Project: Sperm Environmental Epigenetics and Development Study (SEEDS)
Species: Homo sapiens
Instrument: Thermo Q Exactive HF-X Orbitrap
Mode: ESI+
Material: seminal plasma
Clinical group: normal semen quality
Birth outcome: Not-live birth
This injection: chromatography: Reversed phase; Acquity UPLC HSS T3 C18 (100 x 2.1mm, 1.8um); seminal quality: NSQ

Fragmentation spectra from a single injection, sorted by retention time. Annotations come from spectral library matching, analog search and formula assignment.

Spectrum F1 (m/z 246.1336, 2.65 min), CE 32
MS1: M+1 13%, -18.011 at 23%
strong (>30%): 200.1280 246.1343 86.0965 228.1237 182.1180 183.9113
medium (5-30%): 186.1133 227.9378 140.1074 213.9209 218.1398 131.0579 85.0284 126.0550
Ion formula C11H20NO5+; adduct and structure open. Likely class: Carboxylic acids and derivatives.
Peak formulas, by exact mass: 85.0284: C4H5O2+ (C7H15NO3 lost); 86.0965: C5H12N+ (C6H8O5 lost); 126.0550: C6H8NO2+ (C5H12O3 lost); 140.1074: C8H14NO+ (C3H6O4 lost); 182.1180: C10H16NO2+ (CH2O2 + H2O lost); 186.1133: C9H16NO3+ (C2H4O2 lost); 200.1280: C10H18NO3+ (CH2O2 lost); 218.1398: C10H20NO4+ (CO lost); 228.1237: C11H18NO4+ (H2O lost); 246.1343: precursor

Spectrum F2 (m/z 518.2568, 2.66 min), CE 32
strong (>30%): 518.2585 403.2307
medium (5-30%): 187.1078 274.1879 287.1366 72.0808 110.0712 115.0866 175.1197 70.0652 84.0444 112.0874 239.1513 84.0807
Ion C20H36N7O9+, likely [M+H]+ of C20H35N7O9; structure open. Likely class: Polypeptides.
Structure candidates for C20H35N7O9 [M+H]+, most likely first: CC(C)C(NC(=O)C(N)CC(=O)O)C(=O)NC(CCCNC(=N)N)C(=O)NC(CCC(=O)O)C(=O)O (in silico), p=15%; other, p=85%
Peak formulas, by exact mass: 70.0652: C4H8N+; 72.0808: C4H10N+; 84.0444: C4H6NO+; 84.0807: C5H10N+; 110.0712: C5H8N3+; 112.0874: C5H10N3+; 115.0866: C5H11N2O+; 175.1197: C6H15N4O2+; 187.1078: C8H15N2O3+; 239.1513: C11H19N4O2+; 274.1879: C11H24N5O3+; 287.1366: C13H21NO6+•; 403.2307: C16H31N6O6+ (C4H5NO3 lost); 518.2585: precursor

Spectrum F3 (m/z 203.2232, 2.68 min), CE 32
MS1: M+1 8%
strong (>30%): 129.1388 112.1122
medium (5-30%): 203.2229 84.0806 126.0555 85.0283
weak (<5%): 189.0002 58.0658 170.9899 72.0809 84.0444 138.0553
Putatively Spermine (C10H26N4, [M+H]+): C(CCN)NCCCCNCCCN. Class: Organonitrogen compounds.
Peak formulas, by exact mass: 58.0658: C3H8N+ (C7H19N3 lost); 72.0809: C4H10N+ (C6H17N3 lost); 84.0806: C5H10N+ (C5H17N3 lost); 129.1388: C7H17N2+ (*CCCCNCCCN); 203.2229: precursor

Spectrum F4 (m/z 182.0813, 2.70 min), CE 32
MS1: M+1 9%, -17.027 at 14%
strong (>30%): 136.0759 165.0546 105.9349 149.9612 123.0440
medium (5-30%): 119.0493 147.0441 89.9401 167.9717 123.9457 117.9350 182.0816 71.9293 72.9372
C9H11NO3, seen as [M+H]+; assigned to Tyrosine, NC(Cc1ccc(O)cc1)C(=O)O. Likely class: Carboxylic acids and derivatives.
Structure candidates for C9H11NO3 [M+H]+, most likely first: Tyrosine, NC(Cc1ccc(O)cc1)C(=O)O, p=100%; other, p=0%
Peak formulas, by exact mass: 119.0493: C8H7O+ (CH5NO2 lost); 123.0440: C7H7O2+ (C2H5NO lost); 136.0759: C8H10NO+ tyrosine immonium; 147.0441: C9H7O2+ (H2O + NH3 lost); 165.0546: C9H9O3+ (NH3 lost); 182.0816: precursor

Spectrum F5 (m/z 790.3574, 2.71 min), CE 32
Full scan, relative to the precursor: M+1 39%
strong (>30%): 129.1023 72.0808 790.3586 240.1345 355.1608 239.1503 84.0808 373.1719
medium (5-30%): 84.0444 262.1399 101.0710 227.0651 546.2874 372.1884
Ion C31H52N9O15+, likely [M+H]+ of C31H51N9O15; structure open.
Peak formulas, by exact mass: 72.0808: C4H10N+; 84.0444: C4H6NO+; 84.0808: C5H10N+; 101.0710: C4H9N2O+; 129.1023: C6H13N2O+; 227.0651: C7H9N5O4+•; 239.1503: C11H19N4O2+; 240.1345: C11H18N3O3+; 262.1399: C10H20N3O5+; 790.3586: precursor

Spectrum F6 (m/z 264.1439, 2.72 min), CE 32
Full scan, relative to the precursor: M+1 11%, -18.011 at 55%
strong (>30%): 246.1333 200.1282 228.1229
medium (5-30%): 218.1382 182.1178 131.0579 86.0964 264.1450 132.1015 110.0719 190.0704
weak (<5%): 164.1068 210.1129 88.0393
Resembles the [M+H]+ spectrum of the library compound (CC(C)CC(NC(C=O)C(O)C(O)C(O)CO)C(=O)O, m/z 294.1547); the precursor differs by -CH2O. Formula C11H21NO6, [M+H]+. The scaffold is a hypothesis.
Peak formulas, by exact mass: 86.0964: C5H12N+ (C6H10O6 lost); 88.0393: C3H6NO2+ (C8H16O4 lost); 132.1015: C6H14NO2+ (C5H8O4 lost); 164.1068: C10H14NO+ (CH8O5 lost); 182.1178: C10H16NO2+ (CH6O4 lost); 190.0704: C7H12NO5+ (C4H10O lost); 200.1282: C10H18NO3+ (CH2O2 + H2O lost); 210.1129: C11H16NO3+ (3 H2O lost); 218.1382: C10H20NO4+ (CH2O2 lost); 228.1229: C11H18NO4+ (2 H2O lost); 246.1333: C11H20NO5+ (H2O lost); 264.1450: precursor

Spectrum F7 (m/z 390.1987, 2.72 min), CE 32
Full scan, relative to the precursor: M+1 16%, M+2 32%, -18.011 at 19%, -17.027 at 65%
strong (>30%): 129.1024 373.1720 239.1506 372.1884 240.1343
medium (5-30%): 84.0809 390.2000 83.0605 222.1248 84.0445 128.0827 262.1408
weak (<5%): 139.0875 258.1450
Ion C15H28N5O7+, likely [M+H]+ of C15H27N5O7; structure open. Likely class: Polypeptides.
Structure candidates for C15H27N5O7 [M+H]+, most likely first: Gln-Lys-Asp, NCCCCC(NC(=O)C(N)CCC(N)=O)C(=O)NC(CC(=O)O)C(=O)O, p=48%; other, p=52%
Peak formulas, by exact mass: 83.0605: C4H7N2+; 84.0445: C4H6NO+; 84.0809: C5H10N+; 128.0827: C5H10N3O+; 129.1024: C6H13N2O+; 139.0875: C7H11N2O+; 239.1506: C11H19N4O2+ (C4H9NO5 lost); 240.1343: C11H18N3O3+ (C4H10N2O4 lost); 262.1408: C10H20N3O5+ (C5H8N2O2 lost); 372.1884: C15H26N5O6+ (H2O lost); 373.1720: C15H25N4O7+ (NH3 lost); 390.2000: precursor

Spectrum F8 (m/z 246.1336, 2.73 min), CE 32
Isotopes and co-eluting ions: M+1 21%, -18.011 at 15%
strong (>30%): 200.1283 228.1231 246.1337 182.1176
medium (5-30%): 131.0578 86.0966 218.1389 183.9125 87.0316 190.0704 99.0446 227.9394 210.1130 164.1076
Ion formula C11H20NO5+; adduct and structure open. Likely class: Carboxylic acids and derivatives.
Peak formulas, by exact mass: 86.0966: C5H12N+ (C6H8O5 lost); 99.0446: C5H7O2+ (C6H13NO3 lost); 164.1076: C10H14NO+ (CH6O4 lost); 182.1176: C10H16NO2+ (CH2O2 + H2O lost); 190.0704: C7H12NO5+ (C4H8 lost); 200.1283: C10H18NO3+ (CH2O2 lost); 210.1130: C11H16NO3+ (2 H2O lost); 218.1389: C10H20NO4+ (CO lost); 228.1231: C11H18NO4+ (H2O lost); 246.1337: precursor

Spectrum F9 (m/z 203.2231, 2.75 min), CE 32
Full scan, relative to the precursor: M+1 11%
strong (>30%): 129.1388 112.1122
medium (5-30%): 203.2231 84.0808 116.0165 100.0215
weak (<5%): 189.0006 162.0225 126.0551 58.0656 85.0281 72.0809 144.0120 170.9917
Spermine, C10H26N4, [M+H]+, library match (level 2). SMILES C(CCCNCCCN)NCCCN. Belongs to Organic nitrogen compounds / Organonitrogen compounds.
Peak formulas, by exact mass: 58.0656: C3H8N+ (C7H19N3 lost); 72.0809: C4H10N+ (C6H17N3 lost); 84.0808: C5H10N+ (C5H17N3 lost); 129.1388: C7H17N2+ (*CCCCNCCCN); 203.2231: precursor

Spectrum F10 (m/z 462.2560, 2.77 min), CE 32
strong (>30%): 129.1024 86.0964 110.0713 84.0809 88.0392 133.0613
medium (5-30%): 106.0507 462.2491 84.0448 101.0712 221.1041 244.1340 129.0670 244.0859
Ion C19H36N5O8+, likely [M+H]+ of C19H35N5O8; structure open. Likely class: Polypeptides.
Peak formulas, by exact mass: 84.0448: C4H6NO+; 84.0809: C5H10N+; 86.0964: C5H12N+; 88.0392: C3H6NO2+; 101.0712: C4H9N2O+; 106.0507: C3H8NO3+; 110.0713: C5H8N3+; 129.1024: C6H13N2O+; 133.0613: C4H9N2O3+; 221.1041: C10H13N4O2+; 244.1340: C15H18NO2+

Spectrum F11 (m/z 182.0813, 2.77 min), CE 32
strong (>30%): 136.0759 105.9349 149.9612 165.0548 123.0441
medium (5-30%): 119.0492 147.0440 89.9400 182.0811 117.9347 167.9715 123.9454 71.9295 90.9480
C9H11NO3, seen as [M+H]+; assigned to Tyrosine, NC(Cc1ccc(O)cc1)C(=O)O. Likely class: Carboxylic acids and derivatives.
Structure candidates for C9H11NO3 [M+H]+, most likely first: Tyrosine, NC(Cc1ccc(O)cc1)C(=O)O, p=99%; other, p=1%
Peak formulas, by exact mass: 119.0492: C8H7O+ (CH5NO2 lost); 123.0441: C7H7O2+ (C2H5NO lost); 136.0759: C8H10NO+ tyrosine immonium; 147.0440: C9H7O2+ (H2O + NH3 lost); 165.0548: C9H9O3+ (NH3 lost); 182.0811: precursor

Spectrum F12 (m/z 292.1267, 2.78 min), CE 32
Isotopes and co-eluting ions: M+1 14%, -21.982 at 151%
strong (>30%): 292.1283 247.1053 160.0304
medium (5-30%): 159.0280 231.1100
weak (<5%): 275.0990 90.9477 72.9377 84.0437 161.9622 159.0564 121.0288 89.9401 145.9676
Ion formula C12H19N3NaO4+; adduct and structure open. This ion alone may not settle the call.
Peak formulas, by exact mass: 159.0280: C4H5N3O4+•; 231.1100: C11H16N2NaO2+ (CH3NO2 lost); 247.1053: C11H16N2NaO3+ (CH3NO lost); 292.1283: precursor

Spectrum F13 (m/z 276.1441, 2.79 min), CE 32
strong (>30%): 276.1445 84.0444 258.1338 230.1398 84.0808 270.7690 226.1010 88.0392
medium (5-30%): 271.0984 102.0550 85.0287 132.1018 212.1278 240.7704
Ion formula C12H22NO6+; adduct and structure open. Likely class: Carboxylic acids and derivatives.
Peak formulas, by exact mass: 84.0444: C4H6NO+ (C8H16O5 lost); 84.0808: C5H10N+ (C7H12O6 lost); 85.0287: C4H5O2+ (C8H17NO4 lost); 88.0392: C3H6NO2+ (C9H16O4 lost); 102.0550: C4H8NO2+ (C8H14O4 lost); 132.1018: C6H14NO2+ (C6H8O4 lost); 212.1278: C11H18NO3+ (CH2O2 + H2O lost); 230.1398: C11H20NO4+ (CH2O2 lost); 258.1338: C12H20NO5+ (H2O lost); 276.1445: precursor

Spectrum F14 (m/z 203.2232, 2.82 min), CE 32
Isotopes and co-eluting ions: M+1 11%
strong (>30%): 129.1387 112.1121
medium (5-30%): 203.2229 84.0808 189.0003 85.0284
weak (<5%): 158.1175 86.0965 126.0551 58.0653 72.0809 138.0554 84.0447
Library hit: Spermine; C10H26N4; [M+H]+; C(CCN)NCCCCNCCCN. (Organonitrogen compounds).
Peak formulas, by exact mass: 58.0653: C3H8N+ (C7H19N3 lost); 72.0809: C4H10N+ (C6H17N3 lost); 84.0808: C5H10N+ (C5H17N3 lost); 129.1387: C7H17N2+ (*CCCCNCCCN); 203.2229: precursor

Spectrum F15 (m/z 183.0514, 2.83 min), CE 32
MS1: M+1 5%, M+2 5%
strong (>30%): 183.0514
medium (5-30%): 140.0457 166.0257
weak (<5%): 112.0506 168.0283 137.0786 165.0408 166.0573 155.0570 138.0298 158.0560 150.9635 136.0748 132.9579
[M+H]+, C6H6N4O3, Cn1c(=O)[nH]c2[nH]c(=O)[nH]c(=O)c21, 7-Methyluric acid [level 2]. Class: Imidazopyrimidines.
Peak formulas, by exact mass: 112.0506: C4H6N3O+ (C2HNO2 lost); 138.0298: C5H4N3O2+ (CH3NO lost); 140.0457: C5H6N3O2+ (HNCO lost); 155.0570: C5H7N4O2+ (CO lost); 165.0408: C6H5N4O2+ (H2O lost); 166.0257: C6H4N3O3+ (NH3 lost); 168.0283: C5H4N4O3+•; 183.0514: precursor

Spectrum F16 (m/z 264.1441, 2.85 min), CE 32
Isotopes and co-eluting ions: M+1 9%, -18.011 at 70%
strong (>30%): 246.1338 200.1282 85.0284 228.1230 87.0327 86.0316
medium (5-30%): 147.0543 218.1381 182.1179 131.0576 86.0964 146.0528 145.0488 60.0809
acylcarnitine; CAR 4:0;O2; C11H21NO6; [M+H]+.
Peak formulas, by exact mass: 60.0809: C3H10N+; 85.0284: C4H5O2+ (C7H17NO4 lost); 86.0964: C5H12N+ (C6H10O6 lost); 145.0488: C6H9O4+ (C5H13NO2 lost); 182.1179: C10H16NO2+ (CH6O4 lost); 200.1282: C10H18NO3+ (CH2O2 + H2O lost); 218.1381: C10H20NO4+ (CH2O2 lost); 228.1230: C11H18NO4+ (2 H2O lost); 246.1338: C11H20NO5+ (H2O lost)

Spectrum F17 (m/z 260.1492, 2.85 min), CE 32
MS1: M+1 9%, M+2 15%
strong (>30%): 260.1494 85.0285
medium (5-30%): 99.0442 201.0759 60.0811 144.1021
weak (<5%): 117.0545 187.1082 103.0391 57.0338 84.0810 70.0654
[M+H]+ of CAR 5:1;O, C12H21NO5 (rule-based lipid annotation).
Peak formulas, by exact mass: 60.0811: C3H10N+; 85.0285: C4H5O2+ (C8H17NO3 lost); 99.0442: C5H7O2+ (C7H15NO3 lost); 117.0545: C5H9O3+ (C7H13NO2 lost); 144.1021: C7H14NO2+ (C5H8O3 lost); 201.0759: C9H13O5+ (C3H9N lost); 260.1494: precursor

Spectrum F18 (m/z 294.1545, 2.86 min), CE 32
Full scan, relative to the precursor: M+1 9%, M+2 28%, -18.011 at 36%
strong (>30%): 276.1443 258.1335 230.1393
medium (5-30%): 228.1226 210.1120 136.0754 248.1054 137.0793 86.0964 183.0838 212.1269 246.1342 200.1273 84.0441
Ion C12H24NO7+, likely [M+H]+ of C12H23NO7; structure open. Likely class: Carboxylic acids and derivatives.
Structure candidates for C12H23NO7 [M+H]+, most likely first: CC(C)CC(NCC(=O)C(O)C(O)C(O)CO)C(=O)O, p=8%; CC(C)CC(NC(C=O)C(O)C(O)C(O)CO)C(=O)O, p=5%; other, p=87%
Peak formulas, by exact mass: 84.0441: C4H6NO+; 86.0964: C5H12N+; 136.0754: C8H10NO+ (C4H14O6 lost); 200.1273: C10H18NO3+ (C2H6O4 lost); 210.1120: C11H16NO3+ (CH8O4 lost); 228.1226: C11H18NO4+ (CH6O3 lost); 230.1393: C11H20NO4+ (CH2O2 + H2O lost); 246.1342: C11H20NO5+ (CH4O2 lost); 258.1335: C12H20NO5+ (2 H2O lost); 276.1443: C12H22NO6+ (H2O lost)

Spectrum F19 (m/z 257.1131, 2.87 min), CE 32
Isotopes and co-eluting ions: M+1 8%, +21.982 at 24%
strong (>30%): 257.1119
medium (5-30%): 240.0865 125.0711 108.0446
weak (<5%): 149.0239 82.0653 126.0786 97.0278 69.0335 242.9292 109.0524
Ion formula C11H17N2O5+; adduct and structure open.
Peak formulas, by exact mass: 82.0653: C5H8N+ (C6H9NO5 lost); 97.0278: C5H5O2+ (C6H12N2O3 lost); 108.0446: C6H6NO+ (C5H11NO4 lost); 125.0711: C6H9N2O+ (C5H8O4 lost); 149.0239: C8H5O3+ (C3H12N2O2 lost); 240.0865: C11H14NO5+ (NH3 lost); 257.1119: precursor

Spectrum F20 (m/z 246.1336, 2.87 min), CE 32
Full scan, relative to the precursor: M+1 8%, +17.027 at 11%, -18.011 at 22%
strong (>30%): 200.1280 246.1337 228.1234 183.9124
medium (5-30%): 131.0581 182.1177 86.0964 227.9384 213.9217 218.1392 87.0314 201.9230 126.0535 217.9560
Ion formula C11H20NO5+; adduct and structure open. Likely class: Carboxylic acids and derivatives.
Peak formulas, by exact mass: 86.0964: C5H12N+ (C6H8O5 lost); 182.1177: C10H16NO2+ (CH2O2 + H2O lost); 200.1280: C10H18NO3+ (CH2O2 lost); 218.1392: C10H20NO4+ (CO lost); 228.1234: C11H18NO4+ (H2O lost); 246.1337: precursor

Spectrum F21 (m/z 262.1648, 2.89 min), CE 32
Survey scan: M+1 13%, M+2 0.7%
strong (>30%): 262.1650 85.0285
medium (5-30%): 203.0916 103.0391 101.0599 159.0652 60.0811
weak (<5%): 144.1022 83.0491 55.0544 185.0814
Lipid: CAR 5:0;O (C12H23NO5, [M+H]+). Only the carbons, unsaturation and extra oxygens of the chain are known.
Peak formulas, by exact mass: 60.0811: C3H10N+; 85.0285: C4H5O2+ (C8H19NO3 lost); 101.0599: C5H9O2+ (C7H15NO3 lost); 103.0391: C4H7O3+ (C8H17NO2 lost); 144.1022: C7H14NO2+ (C5H10O3 lost); 159.0652: C7H11O4+ (C5H13NO lost); 203.0916: C9H15O5+ (C3H9N lost); 262.1650: precursor

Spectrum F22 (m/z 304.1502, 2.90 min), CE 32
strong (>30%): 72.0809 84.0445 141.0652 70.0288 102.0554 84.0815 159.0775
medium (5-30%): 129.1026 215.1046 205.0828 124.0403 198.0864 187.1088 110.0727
Ion C12H22N3O6+, likely [M+H]+ of C12H21N3O6; structure open.
Peak formulas, by exact mass: 70.0288: C3H4NO+; 72.0809: C4H10N+; 84.0445: C4H6NO+; 84.0815: C5H10N+; 102.0554: C4H8NO2+; 124.0403: C6H6NO2+ (C6H16N2O4 lost); 129.1026: C6H13N2O+ (C6H9NO5 lost); 141.0652: C6H9N2O2+ (C6H13NO4 lost); 159.0775: C6H11N2O3+ (C6H11NO3 lost); 187.1088: C8H15N2O3+ (C4H7NO3 lost); 205.0828: C7H13N2O5+ (C5H9NO lost); 215.1046: C12H13N3O+•

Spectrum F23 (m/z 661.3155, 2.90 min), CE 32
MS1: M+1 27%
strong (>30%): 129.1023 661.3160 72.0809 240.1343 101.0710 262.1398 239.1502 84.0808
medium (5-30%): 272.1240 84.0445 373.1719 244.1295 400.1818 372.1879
Ion C26H45N8O12+, likely [M+H]+ of C26H44N8O12; structure open. Likely class: Carboxylic acids and derivatives.
Structure candidates for C26H44N8O12 [M+H]+, most likely first: CC(C)C(NC(=O)CNC(=O)C(N)CC(=O)O)C(=O)NC(CCC(N)=O)C(=O)NC(CCCCN)C(=O)NC(CC(=O)O)C(=O)O (in silico), p=11%; other, p=89%
Peak formulas, by exact mass: 72.0809: C4H10N+; 84.0445: C4H6NO+; 84.0808: C5H10N+; 101.0710: C4H9N2O+; 129.1023: C6H13N2O+; 239.1502: C11H19N4O2+; 240.1343: C11H18N3O3+; 244.1295: C10H18N3O4+; 262.1398: C10H20N3O5+; 272.1240: C11H18N3O5+; 661.3160: precursor

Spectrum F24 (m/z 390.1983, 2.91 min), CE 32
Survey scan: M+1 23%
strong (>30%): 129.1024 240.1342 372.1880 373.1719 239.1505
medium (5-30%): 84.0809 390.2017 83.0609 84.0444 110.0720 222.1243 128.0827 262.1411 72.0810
Ion C15H28N5O7+, likely [M+H]+ of C15H27N5O7; structure open. Likely class: Polypeptides.
Structure candidates for C15H27N5O7 [M+H]+, most likely first: Gln-Lys-Asp, NCCCCC(NC(=O)C(N)CCC(N)=O)C(=O)NC(CC(=O)O)C(=O)O, p=48%; other, p=52%
Peak formulas, by exact mass: 72.0810: C4H10N+; 83.0609: C4H7N2+; 84.0444: C4H6NO+; 84.0809: C5H10N+; 110.0720: C5H8N3+; 128.0827: C5H10N3O+; 129.1024: C6H13N2O+; 222.1243: C11H16N3O2+ (C4H12N2O5 lost); 239.1505: C11H19N4O2+ (C4H9NO5 lost); 240.1342: C11H18N3O3+ (C4H10N2O4 lost); 372.1880: C15H26N5O6+ (H2O lost); 373.1719: C15H25N4O7+ (NH3 lost); 390.2017: precursor

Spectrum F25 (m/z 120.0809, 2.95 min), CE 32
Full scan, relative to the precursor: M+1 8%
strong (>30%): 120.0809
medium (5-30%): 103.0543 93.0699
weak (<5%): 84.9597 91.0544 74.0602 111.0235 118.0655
Ion formula C8H10N+; adduct and structure open. May be an in-source fragment.
Peak formulas, by exact mass: 91.0544: C7H7+ (CH3N lost); 93.0699: C7H9+ (HCN lost); 103.0543: C8H7+ (NH3 lost); 120.0809: precursor

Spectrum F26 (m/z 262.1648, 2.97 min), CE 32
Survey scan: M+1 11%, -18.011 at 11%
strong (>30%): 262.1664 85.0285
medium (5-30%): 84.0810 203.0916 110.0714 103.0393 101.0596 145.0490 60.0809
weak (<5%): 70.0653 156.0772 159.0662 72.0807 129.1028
acylcarnitine; CAR 5:0;O; C12H23NO5; [M+H]+.
Peak formulas, by exact mass: 60.0809: C3H10N+; 70.0653: C4H8N+ (C8H16O5 lost); 72.0807: C4H10N+ (C8H14O5 lost); 84.0810: C5H10N+ (C7H14O5 lost); 85.0285: C4H5O2+ (C8H19NO3 lost); 101.0596: C5H9O2+ (C7H15NO3 lost); 103.0393: C4H7O3+ (C8H17NO2 lost); 145.0490: C6H9O4+ (C6H15NO lost); 159.0662: C7H11O4+ (C5H13NO lost); 203.0916: C9H15O5+ (C3H9N lost); 262.1664: precursor

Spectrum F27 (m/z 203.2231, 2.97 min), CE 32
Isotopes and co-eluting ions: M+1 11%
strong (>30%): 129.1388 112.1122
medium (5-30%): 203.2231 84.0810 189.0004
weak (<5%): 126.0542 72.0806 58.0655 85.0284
[M+H]+ of Spermine (C10H26N4); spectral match. NCCCNCCCCNCCCN. Belongs to Organonitrogen compounds.
Peak formulas, by exact mass: 58.0655: C3H8N+ (C7H19N3 lost); 72.0806: C4H10N+ (C6H17N3 lost); 84.0810: C5H10N+ (C5H17N3 lost); 129.1388: C7H17N2+ (*CCCCNCCCN); 203.2231: precursor

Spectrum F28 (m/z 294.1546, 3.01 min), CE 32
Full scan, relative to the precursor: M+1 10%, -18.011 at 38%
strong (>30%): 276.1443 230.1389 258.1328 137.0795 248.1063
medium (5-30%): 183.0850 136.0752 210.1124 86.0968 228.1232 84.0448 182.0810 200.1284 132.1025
Ion C12H24NO7+, likely [M+H]+ of C12H23NO7; structure open. Likely class: Carboxylic acids and derivatives.
Structure candidates for C12H23NO7 [M+H]+, most likely first: CC(C)CC(NCC(=O)C(O)C(O)C(O)CO)C(=O)O, p=7%; CC(C)CC(NC(C=O)C(O)C(O)C(O)CO)C(=O)O, p=6%; other, p=87%
Peak formulas, by exact mass: 84.0448: C4H6NO+; 86.0968: C5H12N+; 132.1025: C6H14NO2+ (C6H10O5 lost); 136.0752: C8H10NO+ (C4H14O6 lost); 182.0810: C9H12NO3+ (C3H12O4 lost); 200.1284: C10H18NO3+ (C2H6O4 lost); 210.1124: C11H16NO3+ (CH8O4 lost); 228.1232: C11H18NO4+ (CH6O3 lost); 230.1389: C11H20NO4+ (CH2O2 + H2O lost); 258.1328: C12H20NO5+ (2 H2O lost); 276.1443: C12H22NO6+ (H2O lost)

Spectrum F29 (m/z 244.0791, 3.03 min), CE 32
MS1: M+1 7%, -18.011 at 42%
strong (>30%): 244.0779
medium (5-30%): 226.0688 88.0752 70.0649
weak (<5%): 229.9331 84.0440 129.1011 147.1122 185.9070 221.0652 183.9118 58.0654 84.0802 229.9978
Ion C8H15NNaO6+, likely [M+Na]+ of C8H15NO6; structure open. Likely class: Organooxygen compounds.
Structure candidates for C8H15NO6 [M+Na]+, most likely first: N-acetylglucosamine, CC(=O)NC1C(O)OC(CO)C(O)C1O, p=10%; other, p=90%
Peak formulas, by exact mass: 58.0654: C3H8N+ (C5H7NaO6 lost); 70.0649: C4H8N+ (C4H7NaO6 lost); 84.0440: C4H6NO+ (C4H9NaO5 lost); 84.0802: C5H10N+ (C3H5NaO6 lost); 88.0752: C4H10NO+ (C4H5NaO5 lost); 226.0688: C8H13NNaO5+ (H2O lost); 244.0779: precursor

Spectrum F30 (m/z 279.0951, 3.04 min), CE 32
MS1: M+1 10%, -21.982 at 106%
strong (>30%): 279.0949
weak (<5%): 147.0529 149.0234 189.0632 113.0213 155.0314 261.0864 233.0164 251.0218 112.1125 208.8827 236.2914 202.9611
Ion C11H16N2NaO5+, likely [M+Na]+ of C11H16N2O5; structure open.
Structure candidates for C11H16N2O5 [M+Na]+, most likely first: 1-(beta-Ribofuranosyl)-1,4-dihydronicotinamide, NC(=O)C1=CN(C2OC(CO)C(O)C2O)C=CC1, p=34%; O=C(NC1OC(CO)C(O)C1O)C1C=NC=CC1, p=16%; NC(=O)C1(C2OC(CO)C(O)C2O)C=CC=CN1, p=12%; other, p=38%
Peak formulas, by exact mass: 112.1125: C7H14N+ (C4H2NNaO5 lost); 113.0213: C3H6NaO3+ (C8H10N2O2 lost); 147.0529: C6H8N2NaO+ (C5H8O4 lost); 149.0234: C8H5O3+ (C3H11N2NaO2 lost); 155.0314: C5H8NaO4+ (C6H8N2O lost); 189.0632: C8H10N2NaO2+ (C3H6O3 lost); 279.0949: precursor

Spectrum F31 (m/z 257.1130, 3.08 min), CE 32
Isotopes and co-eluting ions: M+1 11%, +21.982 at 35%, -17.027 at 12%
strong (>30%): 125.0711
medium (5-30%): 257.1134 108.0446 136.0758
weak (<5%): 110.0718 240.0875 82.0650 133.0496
Ion formula C11H17N2O5+; adduct and structure open.
Peak formulas, by exact mass: 108.0446: C6H6NO+ (C5H11NO4 lost); 125.0711: C6H9N2O+ (C5H8O4 lost); 136.0758: C8H10NO+ (C3H7NO4 lost); 257.1134: precursor

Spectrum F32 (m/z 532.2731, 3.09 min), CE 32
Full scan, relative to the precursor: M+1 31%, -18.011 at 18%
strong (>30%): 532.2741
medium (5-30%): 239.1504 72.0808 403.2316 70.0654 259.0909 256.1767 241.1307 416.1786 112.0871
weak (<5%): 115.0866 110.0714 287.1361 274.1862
Ion C21H38N7O9+, likely [M+H]+ of C21H37N7O9; structure open. Likely class: Polypeptides.
Structure candidates for C21H37N7O9 [M+H]+, most likely first: CC(C)C(N)C(=O)NC(CCCNC(=N)N)C(=O)NC(CCC(=O)O)C(=O)NC(CCC(=O)O)C(=O)O (in silico), p=13%; other, p=87%
Peak formulas, by exact mass: 70.0654: C4H8N+; 72.0808: C4H10N+; 110.0714: C5H8N3+; 112.0871: C5H10N3+; 115.0866: C5H11N2O+; 239.1504: C11H19N4O2+; 241.1307: C12H19NO4+•; 256.1767: C11H22N5O2+; 287.1361: C11H19N4O5+; 416.1786: C16H26N5O8+ (C5H12N2O lost); 532.2741: precursor

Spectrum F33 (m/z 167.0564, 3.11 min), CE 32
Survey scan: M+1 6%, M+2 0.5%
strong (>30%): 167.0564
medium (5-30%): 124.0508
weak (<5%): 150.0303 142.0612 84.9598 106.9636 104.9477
Ion C6H7N4O2+, likely [M+H]+ of C6H6N4O2; structure open. Likely class: Imidazopyrimidines.
Structure candidates for C6H6N4O2 [M+H]+, most likely first: 7-methylxanthine, Cn1cnc2nc(O)nc(O)c21, p=25%; 8-Methylxanthine, Cc1nc2[nH]c(=O)[nH]c(=O)c2[nH]1, p=9%; 9-Methylxanthine, Cn1cnc2c(=O)[nH]c(=O)[nH]c21, p=5%; 5-amino-3-methylimidazo[4,5-d][1,3]oxazin-7-one, Cn1cnc2c(=O)oc(N)nc21, p=3%; other, p=58%
Peak formulas, by exact mass: 124.0508: C5H6N3O+ (HNCO lost); 150.0303: C6H4N3O2+ (NH3 lost); 167.0564: precursor
